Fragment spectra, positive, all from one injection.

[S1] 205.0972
118.0650:9 <C8H8N+ (loss of C3H5NO2)>
132.0807:5 <C9H10N+ (loss of C2H3NO2)>
144.0808:12 <C10H10N+ (loss of CH3NO2)>
146.0600:77 <C9H8NO+ (loss of C2H5NO)>
159.0917:8 <C10H11N2+ (loss of CH2O2)>
170.0600:4 <C11H8NO+ (loss of H2O + NH3)>
188.0706:100 <C11H10NO2+ (loss of NH3)>
Which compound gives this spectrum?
Tryptophan, C11H12N2O2, [M+H]+, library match (level 2). SMILES NC(Cc1c[nH]c2ccccc12)C(=O)O Alternative with the same formula: O=C(O)CNCc1c[nH]c2ccccc12. Compound class: Organoheterocyclic compounds > Indoles and derivatives. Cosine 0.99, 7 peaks. tR 1.0 min.

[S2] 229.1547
86.0965:68 <C5H12N+>
116.0706:92 <C5H10NO2+>
138.0550:5
139.0392:10
166.0503:9
183.1493:12 <C10H19N2O+ (loss of CH2O2)>
221.1944:3
229.1549:100 <precursor>
Best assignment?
Composition C11H21N2O3+; not identified further. Class: Carboxylic acids and derivatives. May be an in-source fragment. (p = 1.00). tR 0.6 min.

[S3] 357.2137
84.0446:8 <C4H6NO+>
86.0965:19 <C5H12N+>
116.0705:100 <C5H10NO2+>
129.0656:16 <C5H9N2O2+>
187.1073:12 <C8H15N2O3+>
196.1441:54 <C10H18N3O+>
197.1289:57 <C10H17N2O2+>
214.1549:48 <C10H20N3O2+>
224.1401:35 <C11H18N3O2+>
242.1500:22 <C11H20N3O3+>
Which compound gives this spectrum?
Likely formula C16H28N4O5 ([M+H]+, ion C16H29N4O5+). Class: Carboxylic acids and derivatives. (p = 1.00). tR 1.5 min.
Ranked candidates for C16H28N4O5 [M+H]+: Gln-Leu-Pro, CC(C)CC(NC(=O)C(N)CCC(N)=O)C(=O)N1CCCC1C(=O)O, p=0.46 | Gln-Ile-Pro, CCC(C)C(NC(=O)C(N)CCC(N)=O)C(=O)N1CCCC1C(=O)O, p=0.12 | other, p=0.42

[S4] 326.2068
85.0284:15 <C4H5O2+>
86.0965:17 <C5H12N+>
98.0602:3
105.0185:23 <C3H5O4+>
116.0707:20 <C5H10NO2+>
127.0391:13 <C6H7O3+>
183.1492:46 <C10H19N2O+>
211.1442:49 <C11H19N2O2+>
213.1236:100 <C10H17N2O3+>
326.2073:14 <precursor>
Which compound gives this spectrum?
Likely formula C16H27N3O4 ([M+H]+, ion C16H28N3O4+). Class: Polypeptides. (p = 0.98). tR 1.1 min.
Ranked candidates for C16H27N3O4 [M+H]+: Ile-Pro-Pro, CCC(C)C(N)C(=O)N1CCCC1C(=O)N1CCCC1C(=O)O, p=0.24 | Leu-Pro-Pro, CC(C)CC(N)C(=O)N1CCCC1C(=O)N1CCCC1C(=O)O, p=0.21 | other, p=0.55

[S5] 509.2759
84.0809:8 <C5H10N+>
112.1121:35 <C7H14N+>
129.1386:38 <C7H17N2+>
307.0592:8 <C18H11O5+>
363.1345:1
364.1184:33 <C21H18NO5+>
366.1303:1
435.1913:19 <C25H27N2O5+ (loss of C3H10N2)>
492.2508:10 <C28H34N3O5+ (loss of NH3)>
509.2759:100 <precursor>
What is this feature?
Likely formula C28H36N4O5 ([M+H]+, ion C28H37N4O5+). (p = 0.98). tR 1.4 min.

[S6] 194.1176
95.0494:2
107.0491:3 <C7H7O+ (loss of C4H9NO)>
110.0602:3 <C6H8NO+ (loss of C5H8O)>
135.0441:50 <C8H7O2+ (loss of C3H9N)>
138.0552:2
166.0500:22
170.9725:2
194.1176:100 <precursor>
Best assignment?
Composition C11H16NO2+; not identified further. (p = 1.00). tR 1.0 min.

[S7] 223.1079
84.9598:5
120.0808:100 <C8H10N+>
166.0863:49 <C9H12NO2+ (loss of C2H3NO)>
177.1024:20 <C10H13N2O+ (loss of CH2O2)>
Identity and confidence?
[M+H]+ of C11H14N2O3: Glycyl-phenylalanine, NCC(=O)NC(Cc1ccccc1)C(=O)O, or an isomer much like it. Class: Carboxylic acids and derivatives. (p = 0.93). tR 0.9 min.
Ranked candidates for C11H14N2O3 [M+H]+: Glycyl-phenylalanine, NCC(=O)NC(Cc1ccccc1)C(=O)O, p=0.93 | other, p=0.07

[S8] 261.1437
84.0445:56 <C4H6NO+>
86.0965:82 <C5H12N+>
102.0551:12 <C4H8NO2+>
129.0658:11 <C5H9N2O2+>
132.1020:83 <C6H14NO2+>
141.0659:8 <C6H9N2O2+>
197.1285:100 <C10H17N2O2+ (loss of CH2O2 + H2O)>
225.1237:9 <C11H17N2O3+ (loss of 2 H2O)>
243.1339:66 <C11H19N2O4+ (loss of H2O)>
Which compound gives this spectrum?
Likely formula C11H20N2O5 ([M+H]+, ion C11H21N2O5+). Class: Carboxylic acids and derivatives. (p = 0.98). tR 0.7 min.
Ranked candidates for C11H20N2O5 [M+H]+: Glu-Leu, CC(C)CC(NC(=O)C(N)CCC(=O)O)C(=O)O, p=0.50 | glutamylisoleucine, CCC(C)C(NC(=O)C(N)CCC(=O)O)C(=O)O, p=0.04 | other, p=0.46

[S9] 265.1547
89.1074:5 <C4H13N2+>
117.0341:3
145.0284:22 <C9H5O2+>
166.0509:4
177.0546:100 <C10H9O3+ feruloyl acylium>
248.1285:4 <C14H18NO3+ (loss of NH3)>
265.1550:18 <precursor>
Identity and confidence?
Best structure, with high confidence: Feruloylputrescine, COc1cc(C=CC(=O)NCCCCN)ccc1O (C14H20N2O3, [M+H]+). Class: Cinnamic acids and derivatives. (p = 0.98). tR 1.1 min.
Ranked candidates for C14H20N2O3 [M+H]+: Feruloylputrescine, COc1cc(C=CC(=O)NCCCCN)ccc1O, p=0.98 | other, p=0.02

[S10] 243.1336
83.0606:10 <C4H7N2+>
84.0445:67 <C4H6NO+>
86.0965:100 <C5H12N+>
129.0659:9 <C5H9N2O2+>
132.1020:73 <C6H14NO2+>
141.0658:9 <C6H9N2O2+>
150.8478:5
197.1292:62 <C10H17N2O2+ (loss of CH2O2)>
225.1249:5
What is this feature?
Composition C11H19N2O4+; not identified further. Class: Carboxylic acids and derivatives. (p = 1.00). tR 0.6 min.

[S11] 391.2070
86.0965:9 <C5H12N+>
116.0706:19 <C5H10NO2+>
149.0234:62 <C8H5O3+>
164.1071:17 <C10H14NO+>
167.0338:10 <C8H7O4+>
229.1553:14 <C11H21N2O3+>
230.1390:52 <C11H20NO4+>
307.1645:100 <C16H23N2O4+ (loss of CH8O4)>
355.1864:75 <C17H27N2O6+ (loss of 2 H2O)>
373.1972:17 <C17H29N2O7+ (loss of H2O)>
Annotation?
Likely formula C17H30N2O8 ([M+H]+, ion C17H31N2O8+). Class: Carboxylic acids and derivatives. (p = 0.97). tR 1.2 min.
Ranked candidates for C17H30N2O8 [M+H]+: CC(C)CC(NCC(=O)C(O)C(O)C(O)CO)C(=O)N1CCCC1C(=O)O (in silico), p=0.15 | other, p=0.85

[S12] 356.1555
81.0335:16 <C5H5O+>
85.0285:65 <C4H5O2+>
87.0075:23 <C3H3O3+>
97.0283:17 <C5H5O2+>
101.0597:16 <C5H9O2+>
105.0182:72 <C3H5O4+>
109.0282:25 <C6H5O2+>
127.0388:100 <C6H7O3+>
231.0497:24
303.1056:26
Annotation?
Likely formula C13H22O10 ([M+NH4]+, ion C13H26NO10+). (p = 1.00). tR 1.0 min.

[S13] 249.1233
82.0652:53 <C5H8N+>
125.0596:3
150.0551:4 <C8H8NO2+ (loss of C5H9NO)>
152.0706:100 <C8H10NO2+ (loss of C5H7NO)>
190.0860:21 <C11H12NO2+ (loss of C2H5NO)>
192.1017:54 <C11H14NO2+ (loss of C2H3NO)>
204.1019:13 <C12H14NO2+ (loss of CH3NO)>
221.1284:70 <C12H17N2O2+ (loss of CO)>
249.1231:97 <precursor>
Annotation?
Likely formula C13H16N2O3 ([M+H]+, ion C13H17N2O3+). (p = 0.76). tR 1.3 min.

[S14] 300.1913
86.0965:31 <C5H12N+>
89.0596:7
116.0706:100 <C5H10NO2+>
133.0858:4
157.1336:40 <C8H17N2O+>
169.0974:3
185.1288:11 <C9H17N2O2+>
283.1748:3
What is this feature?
Likely formula C14H25N3O4 ([M+H]+, ion C14H26N3O4+). Class: Carboxylic acids and derivatives. (p = 0.99). tR 1.5 min.
Ranked candidates for C14H25N3O4 [M+H]+: Ala-Ile-Pro, CCC(C)C(NC(=O)C(C)N)C(=O)N1CCCC1C(=O)O, p=0.11 | Ala-Leu-Pro, CC(C)CC(NC(=O)C(C)N)C(=O)N1CCCC1C(=O)O, p=0.09 | other, p=0.80

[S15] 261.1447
84.0443:34 <C4H6NO+>
86.0965:100 <C5H12N+>
108.1254:4
130.0501:8 <C5H8NO3+>
132.0073:4
132.1020:69 <C6H14NO2+>
198.1115:16 <C10H16NO3+ (loss of CH5NO2)>
244.1182:7 <C11H18NO5+ (loss of NH3)>
261.1440:4 <precursor>
Annotation?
[M+H]+, C11H20N2O5, CC(C)CC(N=C(O)CCC(N)C(=O)O)C(=O)O, gamma-Glutamylleucine [level 2] A positional isomer or stereoisomer could give the same spectrum. (Organic acids and derivatives > Carboxylic acids and derivatives). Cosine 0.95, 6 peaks. tR 1.1 min.

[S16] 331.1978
83.0606:27 <C4H7N2+>
84.0444:26 <C4H6NO+>
86.0965:77 <C5H12N+>
90.0551:64 <C3H8NO2+>
196.1445:100 <C10H18N3O+>
197.1285:94 <C10H17N2O2+>
214.1543:32 <C10H20N3O2+>
224.1398:43 <C11H18N3O2+>
225.1234:26 <C11H17N2O3+>
313.1855:62 <C14H25N4O4+ (loss of H2O)>
Identity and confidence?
Likely formula C14H26N4O5 ([M+H]+, ion C14H27N4O5+). (p = 1.00). tR 0.6 min.
Ranked candidates for C14H26N4O5 [M+H]+: Gln-Leu-Ala, CC(C)CC(NC(=O)C(N)CCC(N)=O)C(=O)NC(C)C(=O)O, p=0.20 | other, p=0.80

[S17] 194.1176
107.0493:5 <C7H7O+ (loss of C4H9NO)>
110.0598:2
135.0441:46 <C8H7O2+ (loss of C3H9N)>
166.0500:17
194.1176:100 <precursor>
Best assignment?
Composition C11H16NO2+; not identified further. (p = 1.00). tR 0.6 min.

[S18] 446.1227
84.0444:4
129.0660:4 <C5H9N2O2+>
130.0499:6 <C5H8NO3+>
143.0162:4 <C6H7O2S+>
171.0110:100 <C7H7O3S+>
179.0162:15 <C9H7O2S+>
197.0269:16 <C9H9O3S+>
300.0524:10 <C12H14NO6S+>
317.0795:13 <C12H17N2O6S+>
371.0910:10 <C15H19N2O7S+ (loss of C2H5NO2)>
Best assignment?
Likely formula C17H23N3O9S ([M+H]+, ion C17H24N3O9S+). Class: Carboxylic acids and derivatives. (p = 1.00). tR 1.5 min.
Ranked candidates for C17H23N3O9S [M+H]+: COc1cc(O)cc(SCC(NC(=O)CCC(N)C(=O)O)C(=O)NCC(=O)O)c1O, p=0.07 | Cc1c(O)cc(O)c(O)c1SCC(NC(=O)CCC(N)C(=O)O)C(=O)NCC(=O)O (in silico), p=0.04 | Cc1cc(O)c(O)c(O)c1SCC(NC(=O)CCC(N)C(=O)O)C(=O)NCC(=O)O (in silico), p=0.04 | Cc1c(SCC(NC(=O)CCC(N)C(=O)O)C(=O)NCC(=O)O)cc(O)c(O)c1O (in silico), p=0.03 | other, p=0.82

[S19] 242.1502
79.0049:4
83.0605:86 <C4H7N2+>
123.0443:5 <C7H7O2+>
169.0504:8
184.9540:5
196.1449:24 <C10H18N3O+ (loss of CH2O2)>
225.8029:4
242.1498:100 <precursor>
What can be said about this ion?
Best ion formula, uncertain: C11H20N3O3+. (p = 0.76). tR 0.6 min.

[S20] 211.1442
86.0964:42 <C5H12N+>
98.0600:11 <C5H8NO+>
103.8822:2
120.8343:2
136.1237:3
149.0593:4
167.0702:14
181.0865:3
183.1483:6 <C10H19N2O+ (loss of CO)>
211.1441:100 <precursor>
Best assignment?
Composition C11H19N2O2+; not identified further. Class: Carboxylic acids and derivatives. May be an in-source fragment. (p = 1.00). tR 0.8 min.

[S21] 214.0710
95.0489:9 <C6H7O+>
122.0599:14 <C7H8NO+ (loss of C2H4O4)>
123.0441:33 <C7H7O2+ (loss of C2H5NO3)>
139.0628:44 <C7H9NO2+•>
140.0706:100 <C7H10NO2+ (loss of C2H2O3)>
150.0549:22 <C8H8NO2+ (loss of CH2O2 + H2O)>
168.0654:12 <C8H10NO3+ (loss of CH2O2)>
178.0498:39 <C9H8NO3+ (loss of 2 H2O)>
196.0604:46 <C9H10NO4+ (loss of H2O)>
What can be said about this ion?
Likely formula C9H11NO5 ([M+H]+, ion C9H12NO5+). (p = 1.00). tR 1.5 min.

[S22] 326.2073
86.0965:17 <C5H12N+>
116.0706:19 <C5H10NO2+>
126.0546:4 <C6H8NO2+>
183.1492:41 <C10H19N2O+>
211.1441:41 <C11H19N2O2+>
213.1234:100 <C10H17N2O3+>
326.2081:12 <precursor>
Annotation?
Likely formula C16H27N3O4 ([M+H]+, ion C16H28N3O4+). Class: Polypeptides. (p = 0.99). tR 0.7 min.
Ranked candidates for C16H27N3O4 [M+H]+: Ile-Pro-Pro, CCC(C)C(N)C(=O)N1CCCC1C(=O)N1CCCC1C(=O)O, p=0.47 | Leu-Pro-Pro, CC(C)CC(N)C(=O)N1CCCC1C(=O)N1CCCC1C(=O)O, p=0.32 | other, p=0.21

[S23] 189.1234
86.0965:100 <C5H12N+>
132.1019:68 <C6H14NO2+ (loss of C2H3NO)>
139.0023:4
143.1180:45 <C7H15N2O+ (loss of CH2O2)>
189.1238:4 <precursor>
Which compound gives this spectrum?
Likely formula C8H16N2O3 ([M+H]+, ion C8H17N2O3+). Class: Carboxylic acids and derivatives. (p = 0.98). tR 0.6 min.
Ranked candidates for C8H16N2O3 [M+H]+: Gly-Ile, CCC(C)C(NC(=O)CN)C(=O)O, p=0.16 | Gly-Leu, CC(C)CC(NC(=O)CN)C(=O)O, p=0.12 | other, p=0.72

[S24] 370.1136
85.0285:13 <C4H5O2+>
97.0285:4
127.0387:4 <C6H7O3+>
162.0550:100 <C9H8NO2+>
190.0498:33 <C10H8NO3+>
204.0654:4 <C11H10NO3+>
208.0605:40 <C10H10NO4+>
Best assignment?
Likely formula C16H19NO9 ([M+H]+, ion C16H20NO9+). Class: Indoles and derivatives. (p = 1.00). tR 1.4 min.
Ranked candidates for C16H19NO9 [M+H]+: 7-hydroxy-2-oxindole-3-acetic acid beta-glucoside, O=C(O)CC1C(=O)Nc2c(OC3OC(CO)C(O)C(O)C3O)cccc21, p=0.15 | other, p=0.85

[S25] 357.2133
86.0965:100 <C5H12N+>
131.1180:24 <C6H15N2O+>
132.1016:26 <C6H14NO2+>
180.1130:13 <C9H14N3O+>
181.0971:20 <C9H13N2O2+>
208.1084:17 <C10H14N3O2+>
209.0926:21 <C10H13N2O3+>
225.1236:8 <C11H17N2O3+>
242.1499:32 <C11H20N3O3+>
339.2031:25 <C16H27N4O4+ (loss of H2O)>
Which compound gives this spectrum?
Likely formula C16H28N4O5 ([M+H]+, ion C16H29N4O5+). (p = 0.97). tR 0.9 min.
Ranked candidates for C16H28N4O5 [M+H]+: Gln-Pro-Leu, CC(C)CC(NC(=O)C1CCCN1C(=O)C(N)CCC(N)=O)C(=O)O, p=0.27 | Gln-Pro-Ile, CCC(C)C(NC(=O)C1CCCN1C(=O)C(N)CCC(N)=O)C(=O)O, p=0.15 | other, p=0.58

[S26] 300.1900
86.0965:16 <C5H12N+>
183.1492:10 <C10H19N2O+>
187.1078:100 <C8H15N2O3+>
211.1439:9 <C11H19N2O2+ (loss of C3H7NO2)>
300.1901:17 <precursor>
Which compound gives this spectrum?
Likely formula C14H25N3O4 ([M+H]+, ion C14H26N3O4+). (p = 0.96). tR 0.7 min.

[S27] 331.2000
86.0966:29 <C5H12N+>
89.0710:100 <C3H9N2O+>
132.1016:11 <C6H14NO2+>
166.0501:35 <C8H8NO3+>
169.0497:11 <C8H9O4+>
172.1079:8 <C7H14N3O2+>
183.0765:70 <C8H11N2O3+>
200.1030:74 <C8H14N3O3+>
217.1179:8 <C9H17N2O4+>
242.1485:9 <C11H20N3O3+ (loss of C3H7NO2)>
Which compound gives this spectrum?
Likely formula C14H26N4O5 ([M+H]+, ion C14H27N4O5+). Class: Polypeptides. (p = 0.98). tR 0.9 min.

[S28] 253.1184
87.0443:3
120.0808:100 <C8H10N+>
164.0158:9
166.0863:97 <C9H12NO2+ (loss of C3H5NO2)>
207.1125:19 <C11H15N2O2+ (loss of CH2O2)>
235.1068:5 <C12H15N2O3+ (loss of H2O)>
253.1184:22 <precursor>
What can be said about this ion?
[M+H]+ of C12H16N2O4: Ser-phe, NC(CO)C(=O)NC(Cc1ccccc1)C(=O)O, or an isomer much like it. Class: Carboxylic acids and derivatives. (p = 0.91). tR 0.8 min.
Ranked candidates for C12H16N2O4 [M+H]+: Ser-phe, NC(CO)C(=O)NC(Cc1ccccc1)C(=O)O, p=0.91 | other, p=0.09

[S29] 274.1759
86.0967:54 <C5H12N+>
115.0867:100 <C5H11N2O+>
132.1018:36 <C6H14NO2+>
143.0813:58 <C6H11N2O2+>
144.0658:5 <C6H10NO3+>
157.1338:7 <C8H17N2O+>
203.1384:13 <C9H19N2O3+ (loss of C3H5NO)>
232.9293:11
257.1494:5 <C12H21N2O4+ (loss of NH3)>
274.1754:6 <precursor>
Best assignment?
Likely formula C12H23N3O4 ([M+H]+, ion C12H24N3O4+). (p = 0.99). tR 1.0 min.
Ranked candidates for C12H23N3O4 [M+H]+: Ala-Ala-Leu, CC(C)CC(NC(=O)C(C)NC(=O)C(C)N)C(=O)O, p=0.19 | Ala-Ala-Ile, CCC(C)C(NC(=O)C(C)NC(=O)C(C)N)C(=O)O, p=0.14 | other, p=0.67

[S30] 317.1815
86.0967:26 <C5H12N+>
99.0553:8 <C4H7N2O+>
141.0657:50 <C6H9N2O2+>
166.0867:9 <C9H12NO2+>
169.0611:52 <C7H9N2O3+>
186.0875:100 <C7H12N3O3+>
212.0911:18 <C10H14NO4+>
229.1197:11 <C10H17N2O4+ (loss of C3H8N2O)>
246.1453:9 <C10H20N3O4+ (loss of C3H5NO)>
254.1509:52 <C12H20N3O3+ (loss of CH5NO2)>
What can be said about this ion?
Likely formula C13H24N4O5 ([M+H]+, ion C13H25N4O5+). Class: Polypeptides. (p = 0.98). tR 0.7 min.
Ranked candidates for C13H24N4O5 [M+H]+: Ala-Asn-Leu, CC(C)CC(NC(=O)C(CC(N)=O)NC(=O)C(C)N)C(=O)O, p=0.14 | Ala-Asn-Ile, CCC(C)C(NC(=O)C(CC(N)=O)NC(=O)C(C)N)C(=O)O, p=0.07 | other, p=0.79

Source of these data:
Organism or sample type: Zea mays, Bacillus subtilis
Acquired on: Q-Exactive
Study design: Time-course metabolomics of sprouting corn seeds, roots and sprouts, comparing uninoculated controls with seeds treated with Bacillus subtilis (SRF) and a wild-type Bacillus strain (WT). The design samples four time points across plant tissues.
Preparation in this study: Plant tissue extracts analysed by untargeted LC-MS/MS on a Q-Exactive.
Sample: time: time point T2; material: root
Title: Corn Time Laps II
